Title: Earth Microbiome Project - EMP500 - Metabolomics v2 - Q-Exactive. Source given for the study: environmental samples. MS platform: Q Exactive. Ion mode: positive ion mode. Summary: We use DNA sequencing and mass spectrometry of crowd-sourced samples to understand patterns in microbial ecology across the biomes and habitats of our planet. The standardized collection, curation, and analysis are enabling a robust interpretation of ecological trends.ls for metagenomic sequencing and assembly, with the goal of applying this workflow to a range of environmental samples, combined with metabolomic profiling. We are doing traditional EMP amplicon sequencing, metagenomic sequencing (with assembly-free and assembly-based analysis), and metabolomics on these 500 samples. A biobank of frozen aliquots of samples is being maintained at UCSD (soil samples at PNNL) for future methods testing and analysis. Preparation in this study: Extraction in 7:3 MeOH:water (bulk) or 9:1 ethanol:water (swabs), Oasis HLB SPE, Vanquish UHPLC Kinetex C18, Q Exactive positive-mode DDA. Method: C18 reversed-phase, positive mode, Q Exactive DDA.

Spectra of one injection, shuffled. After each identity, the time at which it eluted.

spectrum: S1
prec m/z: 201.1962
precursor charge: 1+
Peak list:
> 86.0965:999 "C5H12N+ (piece *CCCCCN)"
> 201.1960:537 "C11H25N2O+ (precursor)"
> 184.1695:379 "C11H22NO+ loss of NH3"
> 99.0804:108 "C6H11O+ (piece *C(=O)CCCCC)"
> 71.0858:96 "C5H11+ (piece *CCCCC)"
> 103.1230:82 "C5H15N2+ (piece *NCCCCCN)"
> 69.0702:41 "C5H9+ loss of C6H16N2O"
> 128.1069:39 "C7H14NO+ (piece *CNC(=O)CCCCC)"
> 183.1490:35
> 165.1388:25
> 72.0810:20
-> C11H24N2O, [M+H]+, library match (level 2). SMILES CCCCCC(=O)NCCCCCN. tR 2.3 min.

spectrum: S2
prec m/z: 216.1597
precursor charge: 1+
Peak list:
> 198.1488:999 "C11H20NO2+ loss of H2O"
> 216.1597:470 "C11H22NO3+ (precursor)"
> 180.1383:396 "C11H18NO+ loss of 2 H2O"
> 70.0654:129 "C4H8N+ loss of C7H14O3"
> 135.1169:107 "C10H15+ loss of CH7NO3"
> 153.1273:103 "C10H17O+ loss of CH5NO2"
> 84.0445:103 "C4H6NO+ loss of C7H16O2"
> 85.0650:96 "C5H9O+ loss of C6H13NO2"
> 102.0551:95 "C4H8NO2+ loss of C7H14O"
> 170.1541:88 "C10H20NO+ loss of CH2O2"
> 152.1431:86 "C10H18N+ loss of CH2O2 + H2O"
> 81.0700:85 "C6H9+ loss of C5H13NO3"
> 72.0810:82 "C4H10N+ loss of C7H12O3"
> 162.1275:79 "C11H16N+ loss of 3 H2O"
> 125.0961:71 "C8H13O+ loss of C3H9NO2"
> 121.1010:69
> 82.0652:69 "C5H8N+ loss of C6H14O3"
> 145.0761:64
-> Likely formula C11H21NO3 ([M+H]+, ion C11H22NO3+). (p = 0.91). tR 2.3 min.

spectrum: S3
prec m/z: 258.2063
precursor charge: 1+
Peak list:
> 258.2063:999 "C14H28NO3+ (precursor)"
> 240.1957:356 "C14H26NO2+ loss of H2O"
> 184.1330:220 "C10H18NO2+ loss of C4H10O"
> 166.1225:152
> 57.0703:64 "C4H9+"
> 81.0699:31 "C6H9+ loss of C8H19NO3"
> 74.0966:30 "C4H12N+ loss of C10H16O3"
> 138.1276:29 "C9H16N+ loss of C5H12O3"
> 109.1012:25 "C8H13+ loss of C6H15NO3"
> 121.1011:23
> 202.1435:20 "C10H20NO3+ loss of C4H8"
> 67.0546:18 "C5H7+ loss of C9H21NO3"
> 93.0698:17 "C7H9+ loss of C7H19NO3"
> 71.0494:16 "C4H7O+ loss of C10H21NO2"
> 72.0810:16 "C4H10N+ loss of C10H18O3"
> 107.0855:16 "C8H11+ loss of C6H17NO3"
> 222.1855:15 "C14H24NO+ loss of 2 H2O"
> 148.1120:15
-> Likely formula C14H27NO3 ([M+H]+, ion C14H28NO3+). (p = 0.94). tR 3.0 min.

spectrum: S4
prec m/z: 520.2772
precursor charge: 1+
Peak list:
> 203.1025:999 "C8H15N2O4+"
> 70.0654:524 "C4H8N+"
> 120.0809:513 "C8H10N+"
> 143.1179:130 "C7H15N2O+"
> 171.1129:127 "C8H15N2O2+"
> 350.1716:127 "C17H24N3O5+ loss of C8H14N2O2"
> 72.0811:80 "C4H10N+"
> 86.0966:52 "C5H12N+"
> 273.1610:41
> 351.0984:38
> 61.9720:29
> 50.0707:26
-> Likely formula C25H37N5O7 ([M+H]+, ion C25H38N5O7+). (p = 1.00). tR 2.7 min.
Ranked candidates for C25H37N5O7 [M+H]+: 14% CC(N)C(=O)NC(C(=O)NC(Cc1ccccc1)C(=O)N1CCCC1C(=O)NC(CO)C(=O)O)C(C)C (in silico) | 86% something else

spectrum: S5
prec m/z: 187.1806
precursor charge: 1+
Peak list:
> 86.0965:999 "C5H12N+ loss of C5H11NO"
> 74.0967:132 "C4H12N+ loss of C6H11NO"
> 187.1804:68 "C10H23N2O+ (precursor)"
> 69.0702:41 "C5H9+ loss of C5H14N2O"
> 70.0654:29
-> Likely formula C10H22N2O ([M+H]+, ion C10H23N2O+). (p = 0.93). tR 2.6 min.
Ranked candidates for C10H22N2O [M+H]+: 6% C5:0 Cadaverine, CCCCC(=O)NCCCCCN (in silico) | 5% N-(5-aminopentyl)-3-methylbutanamide, CC(C)CC(=O)NCCCCCN (in silico) | 89% something else

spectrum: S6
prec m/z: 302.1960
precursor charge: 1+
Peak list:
> 132.1019:999 "C6H14NO2+ loss of C9H14O3"
> 302.1962:863 "C15H28NO5+ (precursor)"
> 232.0639:168
> 86.0965:102 "C5H12N+"
> 108.0114:68
> 143.1179:63
> 70.0655:47 "C4H8N+"
> 230.1754:44 "C12H24NO3+ loss of C3H4O2"
> 110.0270:35
> 84.0808:32
> 113.0596:26
> 215.0368:24
-> Likely formula C15H27NO5 ([M+H]+, ion C15H28NO5+). Likely class: Carboxylic acids and derivatives. (p = 0.96). tR 2.7 min.
Ranked candidates for C15H27NO5 [M+H]+: 8% 9-[[(1S)-1-carboxy-3-methylbutyl]amino]-9-oxononanoic acid, CC(C)CC(NC(=O)CCCCCCCC(=O)O)C(=O)O (in silico) | 4% CCC(C)C(NC(=O)CCCCCCCC(=O)O)C(=O)O (in silico) | 88% something else

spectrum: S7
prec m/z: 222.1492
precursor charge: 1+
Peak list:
> 222.1488:999 "C13H20NO2+ (precursor)"
> 86.0965:928 "C5H12N+ loss of C8H8O2"
> 204.1384:764 "C13H18NO+ loss of H2O"
> 159.1169:250 "C12H15+ loss of CH5NO2"
> 117.0699:127 "C9H9+ loss of C4H11NO2"
> 176.1432:101 "C12H18N+ loss of CH2O2"
> 105.0698:51 "C8H9+ loss of C5H11NO2"
> 186.0912:37
> 106.0653:34
> 108.0808:34
> 93.0573:29
> 129.1023:25
> 84.0810:25
> 70.0654:23
> 134.0963:22
> 120.0807:21
-> Composition C13H20NO2+; not identified further. (p = 0.99). tR 2.5 min.

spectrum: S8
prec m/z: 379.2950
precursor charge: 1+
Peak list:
> 379.2962:999 "C22H39N2O3+ (precursor)"
> 72.0810:763 "C4H10N+"
> 308.2220:753 "C18H30NO3+ loss of C4H9N"
> 86.0966:407 "C5H12N+"
> 362.2700:298
> 70.0654:281 "C4H8N+"
> 84.0809:257 "C5H10N+"
> 129.1023:128 "C6H13N2O+"
> 290.2106:118 "C18H28NO2+ loss of C4H11NO"
> 122.0965:106 "C8H12N+"
> 144.1130:92
> 264.1948:85 "C16H26NO2+ loss of C6H13NO"
> 121.0651:81 "C8H9O+"
> 190.1229:78 "C12H16NO+ loss of C10H23NO2"
> 102.0910:71 "C5H12NO+"
> 361.7674:66
> 120.0808:64 "C8H10N+"
> 130.0862:62 "C6H12NO2+"
-> Ion formula probably C22H39N2O3+. (p = 0.85). tR 2.9 min.

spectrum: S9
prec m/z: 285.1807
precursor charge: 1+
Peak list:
> 285.1811:999 "C14H25N2O4+ (precursor)"
> 70.0654:333 "C4H8N+"
> 267.1692:106 "C14H23N2O3+ loss of H2O"
> 84.0809:89 "C5H10N+"
> 239.1758:69 "C13H23N2O2+ loss of CH2O2"
> 72.0811:42 "C4H10N+"
> 115.0864:41 "C5H11N2O+ loss of C9H14O3"
> 129.1021:32 "C6H13N2O+ loss of C8H12O3"
> 86.0964:32 "C5H12N+ loss of C9H13NO4"
> 186.1495:27 "C10H20NO2+ loss of C4H5NO2"
> 221.1644:23 "C13H21N2O+ loss of CH2O2 + H2O"
> 116.0701:23 "C5H10NO2+ loss of C9H15NO2"
> 126.9906:18
> 206.1343:18
> 130.0858:18 "C6H12NO2+ loss of C8H13NO2"
> 202.1663:17
-> Composition C14H25N2O4+; not identified further. Likely class: Carboxylic acids and derivatives. (p = 0.96). tR 2.3 min.

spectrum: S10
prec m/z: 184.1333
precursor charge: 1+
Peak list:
> 184.1332:999 "C10H18NO2+ (precursor)"
> 126.1279:391 "C8H16N+ loss of C2H2O2"
> 166.1227:321 "C10H16NO+ loss of H2O"
> 81.0700:211 "C6H9+ loss of C4H9NO2"
> 105.0698:174 "C8H9+ loss of C2H9NO2"
> 100.1121:168 "C6H14N+ loss of C4H4O2"
> 84.0808:129 "C5H10N+ loss of C5H8O2"
> 138.1280:121 "C9H16N+ loss of CH2O2"
> 85.0648:107 "C5H9O+ loss of C5H9NO"
> 72.0810:101 "C4H10N+ loss of C6H8O2"
> 70.0655:95 "C4H8N+ loss of C6H10O2"
> 93.0700:85 "C7H9+ loss of C3H9NO2"
> 128.0529:85
> 55.0549:85 "C4H7+ loss of C6H11NO2"
> 57.0704:83 "C4H9+ loss of C6H9NO2"
> 67.0545:78 "C5H7+ loss of C5H11NO2"
> 73.0651:71 "C4H9O+ loss of C6H9NO"
> 166.1434:69
-> Composition C10H18NO2+; not identified further. (p = 0.99). tR 2.2 min.

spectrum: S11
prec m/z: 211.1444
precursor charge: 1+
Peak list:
> 211.1443:999 "C11H19N2O2+ (precursor)"
> 70.0655:309 "C4H8N+ loss of C7H11NO2"
> 86.0965:168 "C5H12N+ loss of C6H7NO2"
> 165.1387:156 "C10H17N2+ loss of CH2O2"
> 109.0761:127 "C6H9N2+ loss of C5H10O2"
> 183.1492:77 "C10H19N2O+ loss of CO"
> 98.0601:61 "C5H8NO+ loss of C6H11NO"
> 114.0913:42 "C6H12NO+ loss of C5H7NO"
> 138.1275:41 "C9H16N+ loss of C2H3NO2"
> 193.1702:31
> 84.0810:19 "C5H10N+ loss of C6H9NO2"
> 194.1176:18 "C11H16NO2+ loss of NH3"
> 166.1230:13 "C10H16NO+ loss of CH3NO"
> 194.1550:12
> 193.1334:11
> 155.1541:11
> 72.0447:11
> 127.0867:8
-> Likely formula C11H18N2O2 ([M+H]+, ion C11H19N2O2+). (p = 0.93). tR 2.6 min.
Ranked candidates for C11H18N2O2 [M+H]+: 38% Cyclo(proline-leucine), CC(C)CC1NC(=O)C2CCCN2C1=O | 62% something else

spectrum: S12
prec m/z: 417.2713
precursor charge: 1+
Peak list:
> 86.0965:999 "C5H12N+"
> 203.1385:310 "C9H19N2O3+"
> 197.1281:272 "C10H17N2O2+"
> 187.1444:230 "C9H19N2O2+"
> 215.1394:203 "C10H19N2O3+"
> 132.1018:175 "C6H14NO2+"
> 145.0973:167 "C6H13N2O2+"
> 72.0811:165 "C4H10N+"
> 268.1664:137
> 173.0925:129 "C7H13N2O3+"
> 142.1229:110 "C8H16NO+"
> 84.0810:107 "C5H10N+"
> 70.0655:107 "C4H8N+"
> 129.1021:76 "C6H13N2O+"
> 125.1066:70 "C7H13N2+"
> 110.0718:57 "C5H8N3+"
> 356.9885:54
> 157.1339:50 "C8H17N2O+"
-> Likely formula C19H36N4O6 ([M+H]+, ion C19H37N4O6+). Likely class: Polypeptides. (p = 0.97). tR 2.6 min.

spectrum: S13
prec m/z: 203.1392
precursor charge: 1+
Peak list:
> 203.1389:999 "C9H19N2O3+ (precursor)"
> 142.1226:809 "C8H16NO+ loss of CH3NO2"
> 114.1278:545 "C7H16N+ loss of C2H3NO3"
> 61.0401:508
> 87.0554:382 "C3H7N2O+ loss of C6H12O2"
> 89.0346:381 "C2H5N2O2+ loss of C7H14O"
> 71.0859:305 "C5H11+ loss of C4H8N2O3"
> 85.0397:267 "C3H5N2O+ loss of C6H14O2"
> 134.0600:258
> 99.0805:231 "C6H11O+ loss of C3H8N2O2"
> 125.0961:187 "C8H13O+ loss of CH6N2O2"
> 143.1066:177 "C8H15O2+ loss of CH4N2O"
> 70.0655:167 "C4H8N+ loss of C5H11NO3"
> 60.0448:149 "C2H6NO+ loss of C7H13NO2"
> 107.0855:142 "C8H11+ loss of CH8N2O3"
> 86.0964:138 "C5H12N+ loss of C4H7NO3"
> 83.0494:101 "C5H7O+ loss of C4H12N2O2"
> 55.0547:98 "C4H7+ loss of C5H12N2O3"
-> Composition C9H19N2O3+; not identified further. (p = 1.00). tR 2.3 min.

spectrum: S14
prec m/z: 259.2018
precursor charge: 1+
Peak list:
> 259.2017:999 "C13H27N2O3+ (precursor)"
> 72.0811:944 "C4H10N+ loss of C9H17NO3"
> 242.1751:899 "C13H24NO3+ loss of NH3"
> 223.1806:257 "C13H23N2O+ loss of 2 H2O"
> 241.1912:176 "C13H25N2O2+ loss of H2O"
> 170.1176:169 "C9H16NO2+ loss of C4H11NO"
> 224.1646:162 "C13H22NO2+ loss of H2O + NH3"
> 189.1121:125
> 125.0960:77 "C8H13O+ loss of C5H14N2O2"
> 55.0547:47 "C4H7+"
> 97.1011:46 "C7H13+ loss of C6H14N2O3"
> 89.1073:43 "C4H13N2+ loss of C9H14O3"
> 171.1017:38 "C9H15O3+ loss of C4H12N2"
> 152.1072:38
> 70.0654:34
> 124.1121:32
> 107.0854:27
> 84.0808:26
-> Likely formula C13H26N2O3 ([M+H]+, ion C13H27N2O3+). Likely class: Fatty Acyls. (p = 0.99). tR 2.2 min.
Ranked candidates for C13H26N2O3 [M+H]+: 19% NCCCCNC(=O)CCCCCCCC(=O)O (in silico) | 81% something else

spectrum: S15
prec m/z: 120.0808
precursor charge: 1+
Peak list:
> 120.0808:999 "C8H10N+ (precursor)"
> 103.0542:305 "C8H7+ loss of NH3"
> 93.0699:95 "C7H9+ loss of HCN"
> 97.0076:90
> 91.0543:41 "C7H7+ loss of CH3N"
> 74.0603:35
> 56.0499:24 "C3H6N+ loss of C5H4"
> 78.9972:16
> 95.0492:14
> 102.0551:11
> 102.0132:8
> 114.9712:7
> 92.0495:6
> 118.0654:6
-> Composition C8H10N+; not identified further. (p = 0.98). tR 2.3 min.

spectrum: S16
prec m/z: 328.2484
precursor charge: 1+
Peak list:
> 270.2061:999 "C15H28NO3+ loss of C3H6O"
> 328.2487:625 "C18H34NO4+ (precursor)"
> 252.1956:509 "C15H26NO2+ loss of C3H8O2"
> 86.0965:493 "C5H12N+"
> 310.2382:242 "C18H32NO3+ loss of H2O"
> 225.1485:233 "C13H21O3+ loss of C5H13NO"
> 158.1174:217 "C8H16NO2+ loss of C10H18O2"
> 153.1271:209 "C10H17O+ loss of C8H17NO3"
> 84.0807:143 "C5H10N+"
> 70.0654:137 "C4H8N+"
> 182.1537:135 "C11H20NO+ loss of C7H14O3"
> 292.2269:131 "C18H30NO2+ loss of 2 H2O"
> 268.2265:127 "C16H30NO2+ loss of C2H4O2"
> 184.1332:112 "C10H18NO2+ loss of C8H16O2"
> 95.0855:111 "C7H11+"
> 140.1069:83 "C8H14NO+ loss of C10H20O3"
> 170.1532:75 "C10H20NO+ loss of C8H14O3"
> 72.0810:71 "C4H10N+"
-> Likely formula C18H33NO4 ([M+H]+, ion C18H34NO4+). (p = 0.74). tR 2.8 min.

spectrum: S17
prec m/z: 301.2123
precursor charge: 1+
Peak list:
> 301.2121:999 "C15H29N2O4+ (precursor)"
> 72.0810:682 "C4H10N+"
> 84.0808:553 "C5H10N+"
> 283.2017:278 "C15H27N2O3+ loss of H2O"
> 284.1853:261 "C15H26NO4+ loss of NH3"
> 98.0599:188 "C5H8NO+"
> 238.1800:179 "C14H24NO2+ loss of CH5NO2"
> 130.0862:175 "C6H12NO2+ loss of C9H17NO2"
> 137.0960:151 "C9H13O+ loss of C6H16N2O3"
> 121.1010:126
> 70.0654:114 "C4H8N+"
> 115.0865:114 "C5H11N2O+ loss of C10H18O3"
> 265.1908:110 "C15H25N2O2+ loss of 2 H2O"
> 266.1747:100 "C15H24NO3+ loss of H2O + NH3"
> 149.0960:96 "C10H13O+ loss of C5H16N2O3"
> 220.1693:92 "C14H22NO+ loss of CH7NO3"
> 95.0855:86 "C7H11+"
> 167.1065:80 "C10H15O2+ loss of C5H14N2O2"
-> Likely formula C15H28N2O4 ([M+H]+, ion C15H29N2O4+). (p = 0.92). tR 2.9 min.

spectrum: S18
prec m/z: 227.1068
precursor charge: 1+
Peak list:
> 227.1064:999 "C15H15O2+ (precursor)"
> 209.0960:372 "C15H13O+ loss of H2O"
> 212.0830:161 "C14H12O2+•"
> 181.1010:121 "C14H13+ loss of CH2O2"
> 194.0724:94 "C14H10O+•"
> 166.0777:71 "C13H10+•"
> 199.1113:65 "C14H15O+ loss of CO"
> 191.0853:51 "C15H11+ loss of 2 H2O"
> 199.0750:48 "C13H11O2+ loss of C2H4"
> 86.0965:37
> 198.0676:22
> 84.0807:21
> 165.0706:20 "C13H9+ loss of C2H6O2"
> 197.0591:17 "C13H9O2+ loss of C2H6"
> 70.0653:15
> 171.0798:14
> 184.0885:14
> 225.0905:13
-> Composition C15H15O2+; not identified further. (p = 0.99). tR 2.9 min.

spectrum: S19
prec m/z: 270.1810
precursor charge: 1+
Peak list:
> 114.0662:999 "C4H8N3O+ loss of C9H16O2"
> 270.1809:571 "C13H24N3O3+ (precursor)"
> 252.1708:315 "C13H22N3O2+ loss of H2O"
> 70.0654:88 "C4H8N+"
> 234.1600:81 "C13H20N3O+ loss of 2 H2O"
> 84.0809:60 "C5H10N+ loss of C8H14N2O3"
> 206.1654:52 "C12H20N3+ loss of CH2O2 + H2O"
> 139.1120:44 "C9H15O+ loss of C4H9N3O2"
> 224.1748:43 "C12H22N3O+ loss of CH2O2"
> 86.0965:34
> 121.0647:31
> 72.0810:26
> 150.0915:21
-> Composition C13H24N3O3+; not identified further. (p = 0.99). tR 2.9 min.

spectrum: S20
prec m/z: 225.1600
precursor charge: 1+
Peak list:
> 225.1598:999 "C12H21N2O2+ (precursor)"
> 207.1493:577 "C12H19N2O+ loss of H2O"
> 165.1386:350 "C10H17N2+ loss of C2H4O2"
> 179.1544:170 "C11H19N2+ loss of CH2O2"
> 70.0654:38 "C4H8N+ loss of C8H13NO2"
> 84.0808:29 "C5H10N+ loss of C7H11NO2"
> 72.0810:19
> 95.0489:16
> 109.0761:16
> 130.0863:13
-> Likely formula C12H20N2O2 ([M+H]+, ion C12H21N2O2+). (p = 0.96). tR 2.6 min.

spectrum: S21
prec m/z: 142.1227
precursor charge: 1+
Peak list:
> 97.1012:999 "C7H13+ loss of CH3NO"
> 142.1227:871 "C8H16NO+ (precursor)"
> 83.0857:845 "C6H11+ loss of C2H5NO"
> 125.0961:605 "C8H13O+ loss of NH3"
> 55.0547:483 "C4H7+ loss of C4H9NO"
> 86.0601:166 "C4H8NO+ loss of C4H8"
> 100.1120:164 "C6H14N+ loss of C2H2O"
> 57.0704:158 "C4H9+ loss of C4H7NO"
> 107.0855:112 "C8H11+ loss of H2O + NH3"
> 113.9636:104
> 69.0339:101 "C4H5O+ loss of C4H11N"
> 69.0702:88 "C5H9+ loss of C3H7NO"
> 100.0757:67 "C5H10NO+ loss of C3H6"
> 81.0701:63 "C6H9+ loss of C2H7NO"
> 55.0183:62 "C3H3O+ loss of C5H13N"
> 72.9374:46
> 131.9739:40
> 72.0447:39
-> Composition C8H16NO+; not identified further. (p = 1.00). tR 2.6 min.

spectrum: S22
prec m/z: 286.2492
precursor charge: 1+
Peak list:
> 156.1383:999 "C9H18NO+ loss of C6H14N2O"
> 286.2487:629 "C15H32N3O2+ (precursor)"
> 72.0810:410 "C4H10N+"
> 269.2224:161 "C15H29N2O2+ loss of NH3"
> 100.0757:150 "C5H10NO+ loss of C10H22N2O"
> 84.0809:118 "C5H10N+"
> 171.1491:115 "C9H19N2O+ loss of C6H13NO"
> 114.0913:93 "C6H12NO+ loss of C9H20N2O"
> 70.0653:69 "C4H8N+"
> 155.1543:52 "C9H19N2+ loss of C6H13NO2"
> 86.0964:52 "C5H12N+"
> 114.0664:47 "C4H8N3O+ loss of C11H24O"
> 170.1648:44 "C9H20N3+ loss of C6H12O2"
> 99.0804:37
> 112.1121:35
> 129.1023:32
> 188.1754:30
> 226.1439:29
-> Likely formula C15H31N3O2 ([M+H]+, ion C15H32N3O2+). (p = 0.96). tR 2.6 min.
Ranked candidates for C15H31N3O2 [M+H]+: 14% CCCCCC(=O)NCCCNCCCCNC(C)=O (in silico) | 5% CCCCCC(=O)NCCCCNCCCNC(C)=O (in silico) | 3% CC(=O)NCCCCNCCCNC(=O)C(C)C(C)C (in silico) | 78% something else

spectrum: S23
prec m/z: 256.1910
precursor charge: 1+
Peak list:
> 256.1906:999 "C14H26NO3+ (precursor)"
> 198.1488:639 "C11H20NO2+ loss of C3H6O"
> 84.0809:140 "C5H10N+ loss of C9H16O3"
> 180.1384:136 "C11H18NO+ loss of C3H8O2"
> 154.1227:69 "C9H16NO+ loss of C5H10O2"
> 172.1329:38 "C9H18NO2+ loss of C5H8O"
> 70.0654:37 "C4H8N+ loss of C10H18O3"
> 121.0642:34 "C8H9O+ loss of C6H17NO2"
> 238.1804:32 "C14H24NO2+ loss of H2O"
> 109.1012:30 "C8H13+ loss of C6H13NO3"
> 95.0855:19
> 152.1431:18
> 67.0546:18
> 72.0812:16
> 137.0958:15
> 85.0649:15
> 56.0500:14
> 86.0965:14
-> Composition C14H26NO3+; not identified further. (p = 0.99). tR 2.5 min.

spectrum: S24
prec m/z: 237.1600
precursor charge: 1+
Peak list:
> 237.1592:999 "C13H21N2O2+ (precursor)"
> 219.1492:318 "C13H19N2O+ loss of H2O"
> 84.0809:196 "C5H10N+ loss of C8H11NO2"
> 129.1022:188 "C6H13N2O+ loss of C7H8O"
> 130.0858:57 "C6H12NO2+ loss of C7H9N"
> 120.0805:57 "C8H10N+ loss of C5H11NO2"
> 147.1124:53 "C6H15N2O2+ loss of C7H6"
> 86.0964:34 "C5H12N+ loss of C8H9NO2"
> 71.0856:33 "C5H11+ loss of C8H10N2O2"
> 72.0810:32 "C4H10N+ loss of C9H11NO2"
> 121.0756:26 "C7H9N2+ loss of C6H12O2"
> 130.1052:24
> 81.0446:22 "C4H5N2+ loss of C9H16O2"
> 139.0974:21
> 191.1539:18 "C12H19N2+ loss of CH2O2"
> 122.0708:16
> 220.1695:15
> 70.0652:15 "C4H8N+ loss of C9H13NO2"
-> Ion formula probably C13H21N2O2+. (p = 0.74). tR 2.4 min.

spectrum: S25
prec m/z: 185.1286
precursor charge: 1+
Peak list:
> 185.1284:999 "C9H17N2O2+ (precursor)"
> 142.1226:355 "C8H16NO+ loss of HNCO"
> 86.0965:134 "C5H12N+ loss of C4H5NO2"
> 72.0447:105 "C3H6NO+ loss of C6H11NO"
> 82.0653:100 "C5H8N+ loss of C4H9NO2"
> 71.0858:75 "C5H11+ loss of C4H6N2O2"
> 81.0700:69 "C6H9+ loss of C3H8N2O2"
> 107.0857:63 "C8H11+ loss of CH6N2O2"
> 79.0544:60 "C6H7+ loss of C3H10N2O2"
> 86.0601:47 "C4H8NO+ loss of C5H9NO"
> 124.1123:41 "C8H14N+ loss of CH3NO2"
> 168.1015:33 "C9H14NO2+ loss of NH3"
> 72.0810:33 "C4H10N+ loss of C5H7NO2"
> 70.0654:29 "C4H8N+ loss of C5H9NO2"
> 84.0808:22 "C5H10N+ loss of C4H7NO2"
> 99.0802:22 "C6H11O+ loss of C3H6N2O"
> 68.0498:21 "C4H6N+ loss of C5H11NO2"
> 69.0701:21 "C5H9+ loss of C4H8N2O2"
-> Composition C9H17N2O2+; not identified further. (p = 0.95). tR 2.6 min.

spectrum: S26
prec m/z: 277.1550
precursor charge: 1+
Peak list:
> 136.0757:999 "C8H10NO+ loss of C7H11NO2"
> 277.1546:295 "C15H21N2O3+ (precursor)"
> 86.0965:293 "C5H12N+ loss of C10H9NO3"
> 107.0491:290 "C7H7O+ loss of C8H14N2O2"
> 171.1127:173 "C8H15N2O2+ loss of C7H6O"
> 249.1598:150 "C14H21N2O2+ loss of CO"
> 204.1382:99 "C13H18NO+ loss of C2H3NO2"
> 232.1335:48 "C14H18NO2+ loss of CH3NO"
> 119.0490:42 "C8H7O+ loss of C7H14N2O2"
> 114.0914:40 "C6H12NO+ loss of C9H9NO2"
> 84.0810:32 "C5H10N+ loss of C10H11NO3"
> 121.0648:31 "C8H9O+ loss of C7H12N2O2"
> 70.0655:27
-> [M+H]+, C15H20N2O3, CC(C)CC1NC(=O)C(Cc2ccc(O)cc2)NC1=O, Cyclo(Tyr-Leu) [level 2] Stereochemistry is not determined. Belongs to Organic acids and derivatives / Carboxylic acids and derivatives. tR 2.4 min.

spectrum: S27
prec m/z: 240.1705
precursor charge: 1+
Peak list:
> 240.1710:999 "C12H22N3O2+ (precursor)"
> 114.0662:232 "C4H8N3O+ loss of C8H14O"
> 196.1444:132 "C10H18N3O+ loss of C2H4O"
> 84.0807:27 "C5H10N+ loss of C7H12N2O2"
> 109.1015:20 "C8H13+ loss of C4H9N3O2"
> 222.1485:19
> 67.0546:19 "C5H7+ loss of C7H15N3O2"
> 222.1020:18
> 141.0657:14 "C6H9N2O2+ loss of C6H13N"
> 70.0654:11 "C4H8N+ loss of C8H14N2O2"
> 86.0965:10 "C5H12N+ loss of C7H10N2O2"
> 129.1021:10 "C6H13N2O+ loss of C6H9NO"
> 204.1379:9
> 180.1580:8
> 126.0659:6
> 118.0654:6
> 72.0812:6
> 57.0340:6
-> Composition C12H22N3O2+; not identified further. (p = 0.94). tR 2.7 min.

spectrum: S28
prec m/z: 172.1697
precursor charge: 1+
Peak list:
> 172.1694:999 "C10H22NO+ (precursor)"
> 116.1069:479 "C6H14NO+ loss of C4H8"
> 98.0964:303 "C6H12N+ loss of C4H10O"
> 58.0656:208 "C3H8N+ loss of C7H14O"
> 57.0703:137 "C4H9+ loss of C6H13NO"
> 102.0913:125 "C5H12NO+ loss of C5H10"
> 103.1229:110
> 81.0702:109 "C6H9+ loss of C4H13NO"
> 154.1227:100
> 72.0810:86 "C4H10N+ loss of C6H12O"
> 86.0963:85 "C5H12N+ loss of C5H10O"
> 112.1121:80 "C7H14N+ loss of C3H8O"
> 148.9769:79
> 154.1589:77 "C10H20N+ loss of H2O"
> 74.0966:63 "C4H12N+ loss of C6H10O"
> 84.0808:61 "C5H10N+ loss of C5H12O"
> 118.0647:57
> 70.0654:56 "C4H8N+ loss of C6H14O"
-> Likely formula C10H21NO ([M+H]+, ion C10H22NO+). (p = 0.84). tR 2.4 min.
